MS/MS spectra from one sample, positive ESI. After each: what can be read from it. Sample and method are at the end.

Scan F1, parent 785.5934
**+ [0-5%]** 339.2660 [C24H35O+]
**++ [5-20%]** 375.2878 [C24H39O3+], 359.2844, 376.2948
**+++ [20-50%]** 358.2803
**++++ [50-100%]** 357.2781 [C24H37O2+]
Interpretation: The ion is C48H81O8+. Class: Steroids and steroid derivatives. (p = 1.00). It comes off at 1192 s.
Possible structures for C24H40O4 [2M+H]+ (probability): 0.30 ChenoDeoxyCholic acid, CC(CCC(=O)O)C1CCC2C3C(O)CC4CC(O)CCC4(C)C3CCC12C; 0.06 Hyodeoxycholic acid, CC(CCC(=O)O)C1CCC2C3CC(O)C4CC(O)CCC4(C)C3CCC12C; 0.64 not listed

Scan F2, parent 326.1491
**+ [0-5%]** 167.0600 [C11H7N2+ (loss of C7H13NO3)], 105.0688 [C8H9+]
**++ [5-20%]** 140.0522
**+++ [20-50%]** 326.1522 [precursor], 281.1447
**++++ [50-100%]** 280.1437 [C17H18N3O+ (loss of CH2O2)]
Interpretation: Ion C18H20N3O3+, likely [M+H]+ of C18H19N3O3; structure open. (p = 0.99). It comes off at 1195 s.
Possible structures for C18H19N3O3 [M+H]+ (probability): 0.09 CC(C)CC(NC(=O)c1cc2c(cn1)[nH]c1ccccc12)C(=O)O; 0.05 CCC(C)C(NC(=O)c1cc2c(cn1)[nH]c1ccccc12)C(=O)O; 0.86 not listed

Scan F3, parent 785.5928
**+ [0-5%]** 767.5801
**++ [5-20%]** 376.2926, 785.5906 [precursor], 339.2669 [C24H35O+], 359.2836
**+++ [20-50%]** 358.2819, 375.2895 [C24H39O3+]
**++++ [50-100%]** 357.2790 [C24H37O2+]
Interpretation: The ion is C48H81O8+. Class: Steroids and steroid derivatives. (p = 1.00). It comes off at 1222 s.
Possible structures for C24H40O4 [2M+H]+ (probability): 0.30 ChenoDeoxyCholic acid, CC(CCC(=O)O)C1CCC2C3C(O)CC4CC(O)CCC4(C)C3CCC12C; 0.06 Hyodeoxycholic acid, CC(CCC(=O)O)C1CCC2C3CC(O)C4CC(O)CCC4(C)C3CCC12C; 0.64 not listed

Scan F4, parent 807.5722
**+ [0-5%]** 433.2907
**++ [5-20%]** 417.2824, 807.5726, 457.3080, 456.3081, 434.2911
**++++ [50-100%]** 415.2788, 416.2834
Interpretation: The ion is C48H80NaO8+. Class: Steroids and steroid derivatives. (p = 0.97). It comes off at 1228 s.

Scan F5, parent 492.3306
**+ [0-5%]** 353.2430, 443.2739 [C27H39O5+ (loss of CH7NO)], 413.3104, 490.3463, 355.2597
**++ [5-20%]** 339.2651 [C24H35O+ (loss of C4H11NO5)], 107.0819, 321.2566, 340.2651 [C23H34NO+ (loss of C5H12O5)], 297.2408 [C18H33O3+ (loss of C10H13NO3)], 416.2999, 105.0715
**+++ [20-50%]** 415.3006
**++++ [50-100%]** 414.2961 [C26H40NO3+ (loss of C2H6O3)]
Interpretation: Ion C28H46NO6+, likely [M+H]+ of C28H45NO6; structure open. Class: Steroids and steroid derivatives. (p = 0.94). It comes off at 1247 s.
Possible structures for C28H45NO6 [M+H]+ (probability): 0.09 CC(=O)OC1CCC2(C)C(CCC3C2CC(O)C2(C)C(C(C)CCC(=O)NCC(=O)O)CCC32)C1 (in silico); 0.03 CC(=O)OC1CCC2(C)C(C1)CC(O)C1C2CCC2(C)C(C(C)CCC(=O)NCC(=O)O)CCC12 (in silico); 0.88 not listed

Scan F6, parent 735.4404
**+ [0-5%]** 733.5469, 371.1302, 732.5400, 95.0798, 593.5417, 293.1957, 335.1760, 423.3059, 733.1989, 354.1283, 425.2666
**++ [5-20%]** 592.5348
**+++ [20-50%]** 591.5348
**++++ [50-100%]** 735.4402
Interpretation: Not annotated. It comes off at 1357 s.

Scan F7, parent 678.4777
**+ [0-5%]** 663.4619, 270.0274, 535.3144 [C26H47O11+ (loss of C9H21N)], 538.4886, 121.0656 [C8H9O+], 292.2401, 133.0816, 317.2433 [C21H33O2+]
**++ [5-20%]** 662.4525, 291.2319 [C19H31O2+], 335.2558 [C21H35O3+], 537.4828 [C34H65O4+ (loss of CH3NO7)]
**+++ [20-50%]** 661.4526 [C35H65O11+ (loss of NH3)]
**++++ [50-100%]** 678.4783 [precursor]
Interpretation: Ion C35H68NO11+, likely [M+NH4]+ of C35H64O11; structure open. (p = 0.91). It comes off at 1525 s.
Possible structures for C35H64O11 [M+NH4]+ (probability): 0.49 CCCCCCCCCc1ccc(OCCOCCOCCOCCOCCOCCOCCOCCOCCOCCO)cc1; 0.04 CC(C)CCCCCCc1ccc(OCCOCCOCCOCCOCCOCCOCCOCCOCCOCCO)cc1; 0.04 CCCCCCCCCc1ccccc1OCCOCCOCCOCCOCCOCCOCCOCCOCCOCCO; 0.04 CC(C)C(C)CC(C)(C)c1ccc(OCCOCCOCCOCCOCCOCCOCCOCCOCCOCCO)cc1; 0.04 CCCCCCC(C)(C)c1ccc(OCCOCCOCCOCCOCCOCCOCCOCCOCCOCCO)cc1; 0.35 not listed

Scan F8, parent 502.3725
**+ [0-5%]** 105.0688 [C8H9+], 487.3585, 502.3771 [precursor]
**++ [5-20%]** 360.2085, 121.0627 [C8H9O+], 486.3496, 292.2307, 133.0838, 335.2566, 315.1793 [C16H27O6+ (loss of C11H25NO)], 271.1526 [C14H23O5+]
**+++ [20-50%]** 291.2299
**++++ [50-100%]** 359.2043 [C18H31O7+ (loss of C9H21N)], 485.3460 [C27H49O7+ (loss of NH3)]
Interpretation: Ion C27H52NO7+, likely [M+NH4]+ of C27H48O7; structure open. (p = 0.95). It comes off at 1553 s.
Possible structures for C27H48O7 [M+NH4]+ (probability): 0.16 CCCCCCC(C)(C)c1ccc(OCCOCCOCCOCCOCCOCCO)cc1; 0.04 CCCCCCCCCc1ccc(OCCOCCOCCOCCOCCOCCO)cc1; 0.80 not listed

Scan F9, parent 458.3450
**+ [0-5%]** 317.1884, 133.0869, 105.0659
**++ [5-20%]** 316.1801, 442.3230, 121.0625 [C8H9O+]
**+++ [20-50%]** 441.3218 [C25H45O6+ (loss of NH3)], 291.2310
**++++ [50-100%]** 315.1798 [C16H27O6+ (loss of C9H21N)]
Interpretation: Ion C25H48NO6+, likely [M+NH4]+ of C25H44O6; structure open. (p = 0.93). It comes off at 1556 s.
Possible structures for C25H44O6 [M+NH4]+ (probability): 0.26 CCCCCCC(C)(C)c1ccc(OCCOCCOCCOCCOCCO)cc1; 0.11 CCCCCCCCCc1ccc(OCCOCCOCCOCCOCCO)cc1; 0.04 CCCCCC(C)(CC)c1ccc(OCCOCCOCCOCCOCCO)cc1; 0.59 not listed

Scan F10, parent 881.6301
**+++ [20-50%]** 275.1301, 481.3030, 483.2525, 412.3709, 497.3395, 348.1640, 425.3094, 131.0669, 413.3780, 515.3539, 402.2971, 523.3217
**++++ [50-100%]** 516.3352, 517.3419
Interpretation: No annotation. It comes off at 1583 s.

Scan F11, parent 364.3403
**+ [0-5%]** 127.1445, 111.1153, 152.1068
**++ [5-20%]** 107.0676, 89.0568, 285.2762 [C18H37O2+ (loss of C2H9NO2)]
**+++ [20-50%]** 348.3158
**++++ [50-100%]** 347.3132 [C20H43O4+ (loss of NH3)], 151.0966 [C6H15O4+], 133.0839
Interpretation: Ion C20H46NO4+, likely [M+NH4]+ of C20H42O4; structure open. Class: Organooxygen compounds. (p = 0.97). It comes off at 1843 s.
Possible structures for C20H42O4 [M+NH4]+ (probability): 0.47 2-[2-(2-tetradecoxyethoxy)ethoxy]ethanol, CCCCCCCCCCCCCCOCCOCCOCCO; 0.53 not listed

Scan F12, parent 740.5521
**+ [0-5%]** 441.3601, 311.2847
**++ [5-20%]** 724.5275
**+++ [20-50%]** 310.2798, 723.5281 [C38H75O12+ (loss of NH3)]
**++++ [50-100%]** 309.2789 [C20H37O2+], 740.5490 [precursor]
Interpretation: Ion C38H78NO12+, likely [M+NH4]+ of C38H74O12; structure open. Class: Fatty Acyls. (p = 0.94). It comes off at 1878 s.
Possible structures for C38H74O12 [M+NH4]+ (probability): 0.19 CCCCCCCCC=CCCCCCCCC(=O)OCCOCCOCCOCCOCCOCCOCCOCCOCCOCCO (in silico); 0.81 not listed

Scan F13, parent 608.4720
**+ [0-5%]** 592.4523
**++ [5-20%]** 591.4446 [C32H63O9+ (loss of NH3)], 608.4749 [precursor]
**+++ [20-50%]** 310.2824
**++++ [50-100%]** 309.2778 [C20H37O2+]
Interpretation: Ion C32H66NO9+, likely [M+NH4]+ of C32H62O9; structure open. Class: Fatty Acyls. (p = 0.96). It comes off at 1891 s.
Possible structures for C32H62O9 [M+NH4]+ (probability): 0.17 CCCCCCCCC=CCCCCCCCC(=O)OCCOCCOCCOCCOCCOCCOCCO (in silico); 0.83 not listed

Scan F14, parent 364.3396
**+ [0-5%]** 113.1223
**++ [5-20%]** 348.3169, 316.2857 [C18H38NO3+ (loss of C2H8O)], 111.1152 [C8H15+], 89.0577, 97.0986, 257.2518, 147.1016 [C7H15O3+], 127.1489 [C9H19+], 103.0739 [C5H11O2+]
**+++ [20-50%]** 131.1040, 117.0892 [C6H13O2+]
**++++ [50-100%]** 315.2886 [C19H39O3+ (loss of CH7NO)], 347.3142 [C20H43O4+ (loss of NH3)]
Interpretation: Ion C20H46NO4+, likely [M+NH4]+ of C20H42O4; structure open. (p = 0.92). It comes off at 1903 s.

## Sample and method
Organism: Bacteria (unidentified marine isolate)
Mass spectrometer: micrOTOF-Q II
Preparation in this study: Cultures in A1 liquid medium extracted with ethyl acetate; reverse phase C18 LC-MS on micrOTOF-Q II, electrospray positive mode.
Sample: method: C18 reverse phase, ESI positive, micrOTOF-Q II; medium: A1 liquid medium; material: bacterial culture extract; insecticidal activity class: C; extract: ethyl acetate
Dataset: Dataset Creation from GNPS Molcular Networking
Tags: Marine, Bacteria
